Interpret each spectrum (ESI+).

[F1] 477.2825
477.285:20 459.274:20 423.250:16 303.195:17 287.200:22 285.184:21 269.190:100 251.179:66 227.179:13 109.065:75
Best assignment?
Composition C27H41O7+; not identified further. Estimated probability 0.99. Elutes at 303 s.
Assigned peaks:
109.065 C7H9O+
227.179 C17H23+
251.179 C19H23+
269.190 C19H25O+
285.184 C19H25O2+
287.200 C19H27O2+
303.195 C19H27O3+
459.274 C27H39O6+ (H2O lost)
477.285 precursor

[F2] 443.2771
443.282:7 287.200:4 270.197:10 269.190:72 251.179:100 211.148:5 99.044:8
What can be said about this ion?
Composition C27H39O5+; not identified further. Estimated probability 1.00. Elutes at 359 s.
Assigned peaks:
99.044 C5H7O2+
211.148 C16H19+
251.179 C19H23+
269.190 C19H25O+
270.197 C19H26O+•
287.200 C19H27O2+
443.282 precursor

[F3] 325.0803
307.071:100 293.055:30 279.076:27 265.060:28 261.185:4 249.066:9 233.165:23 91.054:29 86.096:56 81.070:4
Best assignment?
Tentative composition C17H13N2O5+. Estimated probability 0.66. Elutes at 312 s.
Assigned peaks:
91.054 C7H7+
249.066 C15H9N2O2+ (C2H4O3 lost)
265.060 C15H9N2O3+ (C2H4O2 lost)
279.076 C16H11N2O3+ (CH2O2 lost)
293.055 C16H9N2O4+ (CH4O lost)
307.071 C17H11N2O4+ (H2O lost)

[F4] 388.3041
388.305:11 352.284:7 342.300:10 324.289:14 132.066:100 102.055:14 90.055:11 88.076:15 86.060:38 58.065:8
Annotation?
C21H42NO5+; most likely C21H41NO5 as [M+H]+. No structure assigned. Estimated probability 0.84. Elutes at 365 s.
Assigned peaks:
58.065 C3H8N+
86.060 C4H8NO+
88.076 C4H10NO+
90.055 C3H8NO2+
102.055 C4H8NO2+
132.066 C5H10NO3+
324.289 C20H38NO2+ (CH2O2 + H2O lost)
342.300 C20H40NO3+ (CH2O2 lost)
352.284 C21H38NO3+ (2 H2O lost)
388.305 precursor

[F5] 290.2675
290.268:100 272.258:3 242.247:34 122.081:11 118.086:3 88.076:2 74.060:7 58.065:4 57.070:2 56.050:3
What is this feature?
C16H36NO3+; most likely C16H35NO3 as [M+H]+. No structure assigned. Estimated probability 0.90. Elutes at 321 s.
Chance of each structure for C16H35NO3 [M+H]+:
N,N-bis(2-hydroxyethyl)dodecan-1-amine oxide, CCCCCCCCCCCC[N+]([O-])(CCO)CCO: 49%
none of these: 51%
Assigned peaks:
56.050 C3H6N+
57.070 C4H9+
58.065 C3H8N+
74.060 C3H8NO+
88.076 C4H10NO+
118.086 C5H12NO2+
122.081 C4H12NO3+
242.247 C15H32NO+ (CH4O2 lost)
272.258 C16H34NO2+ (H2O lost)
290.268 precursor

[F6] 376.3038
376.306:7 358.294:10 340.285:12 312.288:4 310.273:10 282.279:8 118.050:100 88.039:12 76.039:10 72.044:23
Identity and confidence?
Composition C20H42NO5+; not identified further. Likely class: Carboxylic acids and derivatives. Estimated probability 1.00. Elutes at 378 s.
Assigned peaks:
72.044 C3H6NO+
76.039 C2H6NO2+
88.039 C3H6NO2+
118.050 C4H8NO3+
282.279 C18H36NO+ (C2H6O4 lost)
310.273 C19H36NO2+ (CH6O3 lost)
312.288 C19H38NO2+ (CH2O2 + H2O lost)
340.285 C20H38NO3+ (2 H2O lost)
358.294 C20H40NO4+ (H2O lost)
376.306 precursor

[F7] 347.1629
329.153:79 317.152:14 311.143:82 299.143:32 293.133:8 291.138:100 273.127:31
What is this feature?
Precursor ion composition C23H23O3+; no structure assigned. Elutes at 308 s.
Assigned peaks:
273.127 C20H17O+ (C3H6O2 lost)
291.138 C20H19O2+ (C3H4O lost)
293.133 C23H17+ (3 H2O lost)
299.143 C22H19O+ (CH4O2 lost)
311.143 C23H19O+ (2 H2O lost)
317.152 C22H21O2+ (CH2O lost)
329.153 C23H21O2+ (H2O lost)

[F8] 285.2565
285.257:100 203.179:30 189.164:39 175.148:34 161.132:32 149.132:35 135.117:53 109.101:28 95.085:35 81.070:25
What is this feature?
Composition C21H33+; not identified further. Estimated probability 1.00. Elutes at 382 s.
Assigned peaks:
81.070 C6H9+
95.085 C7H11+
109.101 C8H13+
135.117 C10H15+
149.132 C11H17+
161.132 C12H17+
175.148 C13H19+
189.164 C14H21+ (C7H12 lost)
203.179 C15H23+ (C6H10 lost)
285.257 precursor

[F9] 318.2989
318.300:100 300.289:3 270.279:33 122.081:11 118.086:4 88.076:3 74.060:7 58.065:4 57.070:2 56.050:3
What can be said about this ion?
Composition C18H40NO3+; not identified further. Estimated probability 0.98. Elutes at 357 s.
Assigned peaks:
56.050 C3H6N+
57.070 C4H9+
58.065 C3H8N+
74.060 C3H8NO+
88.076 C4H10NO+
118.086 C5H12NO2+
122.081 C4H12NO3+
270.279 C17H36NO+ (CH4O2 lost)
300.289 C18H38NO2+ (H2O lost)
318.300 precursor

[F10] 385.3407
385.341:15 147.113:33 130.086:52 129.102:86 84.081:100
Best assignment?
Neutral formula C22H44N2O3 ([M+H]+); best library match Lys-C16:0, SMILES CCCCCCCCCCCCCCCC(=O)NC(CCCCN)C(=O)O. The isomer CCCCCCCCCCCCCCCC(=O)NCCCCC(N)C(=O)O fits about as well. Elutes at 372 s.
Assigned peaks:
84.081 C5H10N+
129.102 C6H13N2O+
130.086 C6H12NO2+
147.113 C6H15N2O2+
385.341 precursor

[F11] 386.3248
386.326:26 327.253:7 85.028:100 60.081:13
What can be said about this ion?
CAR 15:0, C22H43NO4, [M+H]+; acylcarnitine by its class-specific fragments. Elutes at 384 s.
Assigned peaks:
60.081 C3H10N+
85.028 C4H5O2+
327.253 C19H35O4+ (C3H9N lost)
386.326 precursor

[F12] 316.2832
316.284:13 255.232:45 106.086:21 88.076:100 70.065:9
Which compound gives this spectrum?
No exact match. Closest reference: Lauryl diethanolamide, CCCCCCCCCCCC(=O)N(CCO)CCO ([M+H]+ 288.2533), shifted by +28.0313 (+C2H4). Formula C18H37NO3, [M+H]+. Suggests C2H4 more (chain two carbons longer, or two methyls). The link is tentative. Elutes at 366 s.
Assigned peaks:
70.065 C4H8N+
88.076 C4H10NO+
106.086 C4H12NO2+
255.232 C16H31O2+ (C2H7NO lost)
316.284 precursor

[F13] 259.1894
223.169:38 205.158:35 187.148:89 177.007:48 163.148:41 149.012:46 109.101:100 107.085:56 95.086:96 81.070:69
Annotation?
C14H27O4+; most likely C14H26O4 as [M+H]+. No structure assigned. Estimated probability 0.99. Elutes at 343 s.
Assigned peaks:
81.070 C6H9+
95.086 C7H11+
107.085 C8H11+
109.101 C8H13+
163.148 C12H19+ (C2H8O4 lost)
187.148 C14H19+ (H8O4 lost)
205.158 C14H21O+ (3 H2O lost)
223.169 C14H23O2+ (2 H2O lost)

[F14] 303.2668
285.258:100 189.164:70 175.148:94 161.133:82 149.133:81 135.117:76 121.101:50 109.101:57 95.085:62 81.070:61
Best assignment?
Composition C21H35O+; not identified further. Estimated probability 1.00. Elutes at 382 s.
Chance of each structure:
pregnanediol, CC(O)C1CCC2C3CCC4CC(O)CCC4(C)C3CCC12C as [M+H-H2O]+: 11%
5alpha-Pregnan-20-one, CC(=O)C1CCC2C3CCC4CCCCC4(C)C3CCC12C as [M+H]+: 8%
CC12CCCCC1=CCC1C2CCC2(C)C(CCO)CCC12 as [M+H]+: 6%
3beta-Hydroxypregn-5-ene, CCC1CCC2C3CC=C4CC(O)CCC4(C)C3CCC12C as [M+H]+: 4%
none of these: 71%
Assigned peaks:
81.070 C6H9+
95.085 C7H11+
109.101 C8H13+
121.101 C9H13+
135.117 C10H15+
149.133 C11H17+
161.133 C12H17+
175.148 C13H19+
189.164 C14H21+
285.258 C21H33+ (H2O lost)

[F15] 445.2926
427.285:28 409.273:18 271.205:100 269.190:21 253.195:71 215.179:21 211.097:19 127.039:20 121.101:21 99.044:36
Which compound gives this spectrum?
Composition C27H41O5+; not identified further. Likely class: Steroids and steroid derivatives. Estimated probability 1.00. Elutes at 321 s.
Assigned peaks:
99.044 C5H7O2+
121.101 C9H13+
127.039 C6H7O3+
211.097 C11H15O4+
215.179 C16H23+
253.195 C19H25+
269.190 C19H25O+
271.205 C19H27O+
409.273 C27H37O3+ (2 H2O lost)
427.285 C27H39O4+ (H2O lost)

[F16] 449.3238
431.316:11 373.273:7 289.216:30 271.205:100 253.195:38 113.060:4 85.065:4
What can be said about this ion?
Composition C27H45O5+; not identified further. Likely class: Steroids and steroid derivatives. Estimated probability 1.00. Elutes at 375 s.
Assigned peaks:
85.065 C5H9O+
113.060 C6H9O2+
271.205 C19H27O+
289.216 C19H29O2+
373.273 C24H37O3+ (C3H8O2 lost)
431.316 C27H43O4+ (H2O lost)

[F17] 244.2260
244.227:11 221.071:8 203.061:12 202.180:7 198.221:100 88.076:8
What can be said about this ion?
C14H30NO2+; most likely C14H29NO2 as [M+H]+. No structure assigned. Estimated probability 0.97. Elutes at 322 s.
Assigned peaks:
88.076 C4H10NO+
198.221 C13H28N+ (CH2O2 lost)
202.180 C11H24NO2+ (C3H6 lost)
244.227 precursor

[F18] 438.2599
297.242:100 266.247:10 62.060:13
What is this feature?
Fragments are those of a lysophosphatidylethanolamine. Mass fits LPE 15:1, C20H40NO7P, as [M+H]+. Elutes at 381 s.
Assigned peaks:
62.060 C2H8NO+
266.247 C17H32NO+
297.242 C18H33O3+

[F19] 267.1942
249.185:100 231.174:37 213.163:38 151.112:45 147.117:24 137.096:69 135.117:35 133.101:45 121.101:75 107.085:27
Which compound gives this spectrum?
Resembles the [M+H-2H2O]+ spectrum of FA 18:2;O3 (m/z 293.2111); the precursor differs by -C2H2. That gives C16H27O3+. Treat the relationship as a lead only. Elutes at 299 s.
Assigned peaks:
107.085 C8H11+
121.101 C9H13+
133.101 C10H13+
135.117 C10H15+
137.096 C9H13O+
147.117 C11H15+
151.112 C10H15O+
213.163 C16H21+ (3 H2O lost)
231.174 C16H23O+ (2 H2O lost)
249.185 C16H25O2+ (H2O lost)

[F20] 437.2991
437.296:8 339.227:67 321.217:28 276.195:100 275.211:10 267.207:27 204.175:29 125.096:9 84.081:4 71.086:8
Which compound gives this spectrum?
Composition C24H41N2O5+; not identified further. Estimated probability 0.93. Elutes at 317 s.
Assigned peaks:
71.086 C5H11+
84.081 C5H10N+
125.096 C8H13O+
204.175 C14H22N+
267.207 C15H27N2O2+
275.211 C17H27N2O+
276.195 C17H26NO2+
321.217 C18H29N2O3+
339.227 C18H31N2O4+ (C6H10O lost)
437.296 precursor

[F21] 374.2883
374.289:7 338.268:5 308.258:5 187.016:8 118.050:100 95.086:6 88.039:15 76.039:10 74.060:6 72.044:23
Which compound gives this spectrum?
C20H40NO5+; most likely C20H39NO5 as [M+H]+. No structure assigned. Estimated probability 0.88. Elutes at 362 s.
Assigned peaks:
72.044 C3H6NO+
74.060 C3H8NO+
76.039 C2H6NO2+
88.039 C3H6NO2+
95.086 C7H11+
118.050 C4H8NO3+
308.258 C19H34NO2+ (CH6O3 lost)
338.268 C20H36NO3+ (2 H2O lost)
374.289 precursor

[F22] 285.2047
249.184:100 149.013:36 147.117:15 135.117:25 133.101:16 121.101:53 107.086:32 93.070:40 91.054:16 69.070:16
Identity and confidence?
Composition C16H29O4+; not identified further. Estimated probability 1.00. Elutes at 299 s.
Assigned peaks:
69.070 C5H9+
91.054 C7H7+
93.070 C7H9+
107.086 C8H11+
121.101 C9H13+
133.101 C10H13+
135.117 C10H15+
147.117 C11H15+
249.184 C16H25O2+ (2 H2O lost)

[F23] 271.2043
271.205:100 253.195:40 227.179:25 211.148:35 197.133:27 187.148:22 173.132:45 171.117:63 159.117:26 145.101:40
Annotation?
Composition C19H27O+; not identified further. Estimated probability 1.00. Elutes at 306 s.
Assigned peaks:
145.101 C11H13+
159.117 C12H15+
171.117 C13H15+
173.132 C13H17+ (C6H10O lost)
187.148 C14H19+ (C5H8O lost)
197.133 C15H17+ (C4H10O lost)
211.148 C16H19+ (C3H8O lost)
227.179 C17H23+ (C2H4O lost)
253.195 C19H25+ (H2O lost)
271.205 precursor

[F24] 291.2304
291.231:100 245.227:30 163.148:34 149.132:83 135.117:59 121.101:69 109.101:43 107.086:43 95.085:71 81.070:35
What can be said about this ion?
Composition C19H31O2+; not identified further. Estimated probability 1.00. Elutes at 318 s.
Assigned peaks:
81.070 C6H9+
95.085 C7H11+
107.086 C8H11+
109.101 C8H13+
121.101 C9H13+
135.117 C10H15+
149.132 C11H17+
163.148 C12H19+
245.227 C18H29+ (CH2O2 lost)
291.231 precursor

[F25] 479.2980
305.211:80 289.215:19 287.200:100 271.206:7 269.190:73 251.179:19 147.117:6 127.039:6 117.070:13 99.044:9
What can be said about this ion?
Composition C27H43O7+; not identified further. Estimated probability 0.99. Elutes at 321 s.
Assigned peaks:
99.044 C5H7O2+
117.070 C9H9+
127.039 C6H7O3+
147.117 C11H15+
251.179 C19H23+
269.190 C19H25O+
271.206 C19H27O+
287.200 C19H27O2+
289.215 C19H29O2+
305.211 C19H29O3+

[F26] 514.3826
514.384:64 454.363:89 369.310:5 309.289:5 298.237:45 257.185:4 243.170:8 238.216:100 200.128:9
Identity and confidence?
C27H52N3O6+; most likely C27H51N3O6 as [M+H]+. No structure assigned. Estimated probability 0.92. Elutes at 301 s.
Assigned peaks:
200.128 C10H18NO3+
238.216 C15H28NO+
243.170 C12H23N2O3+
257.185 C13H25N2O3+
298.237 C17H32NO3+
309.289 C19H37N2O+
369.310 C21H41N2O3+
454.363 C25H48N3O4+ (C2H4O2 lost)
514.384 precursor

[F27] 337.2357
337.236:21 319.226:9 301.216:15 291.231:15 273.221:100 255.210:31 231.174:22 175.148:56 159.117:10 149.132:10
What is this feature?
Composition C20H33O4+; not identified further. Estimated probability 1.00. Elutes at 315 s.
Assigned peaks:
149.132 C11H17+
159.117 C12H15+
175.148 C13H19+
231.174 C16H23O+
255.210 C19H27+ (CH6O4 lost)
273.221 C19H29O+ (CH2O2 + H2O lost)
291.231 C19H31O2+ (CH2O2 lost)
301.216 C20H29O2+ (2 H2O lost)
319.226 C20H31O3+ (H2O lost)
337.236 precursor

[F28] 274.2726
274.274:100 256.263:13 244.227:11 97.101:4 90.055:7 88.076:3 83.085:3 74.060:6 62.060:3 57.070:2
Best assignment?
C16H36NO2+; most likely C16H35NO2 as [M+H]+. No structure assigned. Likely class: Organonitrogen compounds. Estimated probability 0.79. Elutes at 311 s.
Chance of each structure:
Lauryldiethanolamine, CCCCCCCCCCCCN(CCO)CCO as [M+H]+: 30%
Palmitic acid, CCCCCCCCCCCCCCCC(=O)O as [M+NH4]+: 8%
none of these: 62%
Assigned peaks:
57.070 C4H9+
62.060 C2H8NO+
74.060 C3H8NO+
83.085 C6H11+
88.076 C4H10NO+
90.055 C3H8NO2+
97.101 C7H13+
244.227 C14H30NO2+ (C2H6 lost)
256.263 C16H34NO+ (H2O lost)
274.274 precursor

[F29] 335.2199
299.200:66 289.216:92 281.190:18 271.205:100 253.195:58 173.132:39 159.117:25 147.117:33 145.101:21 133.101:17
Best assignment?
C20H31O4+; most likely C20H30O4 as [M+H]+. No structure assigned. Estimated probability 0.90. Elutes at 305 s.
Chance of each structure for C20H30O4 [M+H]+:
Agathic acid, C=C1CCC2C(C)(C(=O)O)CCCC2(C)C1CCC(C)=CC(=O)O: 14%
C=CC1(C)CC(O)C2(CCC3C(C)(C(=O)O)CCCC3(C)C2=O)C1: 11%
CC1(C(=O)O)CCCC2(C)C3CCC4CC3(CCC12)CC4C(=O)O: 7%
none of these: 68%
Assigned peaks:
133.101 C10H13+
145.101 C11H13+
147.117 C11H15+
159.117 C12H15+
173.132 C13H17+
253.195 C19H25+ (CH6O4 lost)
271.205 C19H27O+ (CH2O2 + H2O lost)
281.190 C20H25O+ (3 H2O lost)
289.216 C19H29O2+ (CH2O2 lost)
299.200 C20H27O2+ (2 H2O lost)

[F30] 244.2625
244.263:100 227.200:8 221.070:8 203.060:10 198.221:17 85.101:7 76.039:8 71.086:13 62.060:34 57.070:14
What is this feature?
C15H34NO+; most likely C15H33NO as [M+H]+. No structure assigned. Estimated probability 0.99. Elutes at 333 s.
Chance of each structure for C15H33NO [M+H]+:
2-(tridecan-2-ylamino)ethanol, CCCCCCCCCCCC(C)NCCO: 49%
2-tridecoxyethanamine, CCCCCCCCCCCCCOCCN: 4%
1-(tridecan-2-ylamino)ethanol, CCCCCCCCCCCC(C)NC(C)O: 3%
none of these: 44%
Assigned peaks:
57.070 C4H9+
62.060 C2H8NO+
71.086 C5H11+
85.101 C6H13+
198.221 C13H28N+ (C2H6O lost)
244.263 precursor

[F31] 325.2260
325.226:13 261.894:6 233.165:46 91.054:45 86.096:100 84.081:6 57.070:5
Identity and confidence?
Composition C21H29N2O+; not identified further. Estimated probability 1.00. Elutes at 353 s.
Assigned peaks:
57.070 C4H9+
84.081 C5H10N+
86.096 C5H12N+
91.054 C7H7+
233.165 C14H21N2O+ (C7H8 lost)
325.226 precursor

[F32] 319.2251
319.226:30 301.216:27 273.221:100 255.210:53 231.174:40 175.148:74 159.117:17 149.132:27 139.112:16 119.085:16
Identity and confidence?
Composition C20H31O3+; not identified further. Estimated probability 1.00. Elutes at 315 s.
Assigned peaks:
119.085 C9H11+
139.112 C9H15O+
149.132 C11H17+
159.117 C12H15+
175.148 C13H19+
231.174 C16H23O+ (C4H8O2 lost)
255.210 C19H27+ (CH2O2 + H2O lost)
273.221 C19H29O+ (CH2O2 lost)
301.216 C20H29O2+ (H2O lost)
319.226 precursor

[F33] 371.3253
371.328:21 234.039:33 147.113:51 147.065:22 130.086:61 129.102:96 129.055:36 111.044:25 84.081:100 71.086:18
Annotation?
Composition C21H43N2O3+; not identified further. Estimated probability 1.00. Elutes at 351 s.
Assigned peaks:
71.086 C5H11+
84.081 C5H10N+
111.044 C6H7O2+
129.055 C6H9O3+
129.102 C6H13N2O+
130.086 C6H12NO2+
147.113 C6H15N2O2+
371.328 precursor

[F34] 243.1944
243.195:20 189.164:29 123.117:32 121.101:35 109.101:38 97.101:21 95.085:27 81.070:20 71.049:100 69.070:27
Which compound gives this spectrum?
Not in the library, but it fragments like FA 18:2;O offset by -54.0470 = -C4H6. So [M+H]+ of C14H26O3. The link is tentative. Elutes at 381 s.
Assigned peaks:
69.070 C5H9+
71.049 C4H7O+
81.070 C6H9+
95.085 C7H11+
97.101 C7H13+
109.101 C8H13+
121.101 C9H13+
123.117 C9H15+
189.164 C14H21+ (3 H2O lost)
243.195 precursor

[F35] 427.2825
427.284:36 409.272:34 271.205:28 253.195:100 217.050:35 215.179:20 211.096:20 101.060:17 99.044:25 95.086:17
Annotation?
Composition C27H39O4+; not identified further. Estimated probability 0.97. Elutes at 353 s.
Assigned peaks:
95.086 C7H11+
99.044 C5H7O2+
101.060 C5H9O2+
211.096 C11H15O4+
215.179 C16H23+
217.050 C12H9O4+
253.195 C19H25+
271.205 C19H27O+
409.272 C27H37O3+ (H2O lost)
427.284 precursor

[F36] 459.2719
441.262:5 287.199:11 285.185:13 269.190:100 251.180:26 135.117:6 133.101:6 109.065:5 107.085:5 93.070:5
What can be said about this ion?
Composition C27H39O6+; not identified further. Estimated probability 0.99. Elutes at 312 s.
Assigned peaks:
93.070 C7H9+
107.085 C8H11+
109.065 C7H9O+
133.101 C10H13+
135.117 C10H15+
251.180 C19H23+
269.190 C19H25O+
285.185 C19H25O2+
287.199 C19H27O2+
441.262 C27H37O5+ (H2O lost)

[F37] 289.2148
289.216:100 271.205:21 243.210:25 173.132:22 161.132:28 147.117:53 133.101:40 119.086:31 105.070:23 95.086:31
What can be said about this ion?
Composition C19H29O2+; not identified further. Estimated probability 1.00. Elutes at 306 s.
Assigned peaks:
95.086 C7H11+
105.070 C8H9+
119.086 C9H11+
133.101 C10H13+
147.117 C11H15+
161.132 C12H17+
173.132 C13H17+
243.210 C18H27+ (CH2O2 lost)
271.205 C19H27O+ (H2O lost)
289.216 precursor

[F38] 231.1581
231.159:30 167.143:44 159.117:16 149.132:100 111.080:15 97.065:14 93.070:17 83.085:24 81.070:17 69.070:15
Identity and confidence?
C12H23O4+; most likely C12H22O4 as [M+H]+. No structure assigned. Likely class: Fatty Acyls. Estimated probability 0.97. Elutes at 307 s.
Chance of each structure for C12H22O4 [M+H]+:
Dodecanedioic acid, O=C(O)CCCCCCCCCCC(=O)O: 39%
none of these: 61%
Assigned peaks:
69.070 C5H9+
81.070 C6H9+
83.085 C6H11+
93.070 C7H9+
97.065 C6H9O+
111.080 C7H11O+
149.132 C11H17+ (CH6O4 lost)
159.117 C12H15+ (H8O4 lost)
167.143 C11H19O+ (CH2O2 + H2O lost)
231.159 precursor

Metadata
Organism or sample type: Equus quagga boehmi
Acquired on: Q Exactive
Sample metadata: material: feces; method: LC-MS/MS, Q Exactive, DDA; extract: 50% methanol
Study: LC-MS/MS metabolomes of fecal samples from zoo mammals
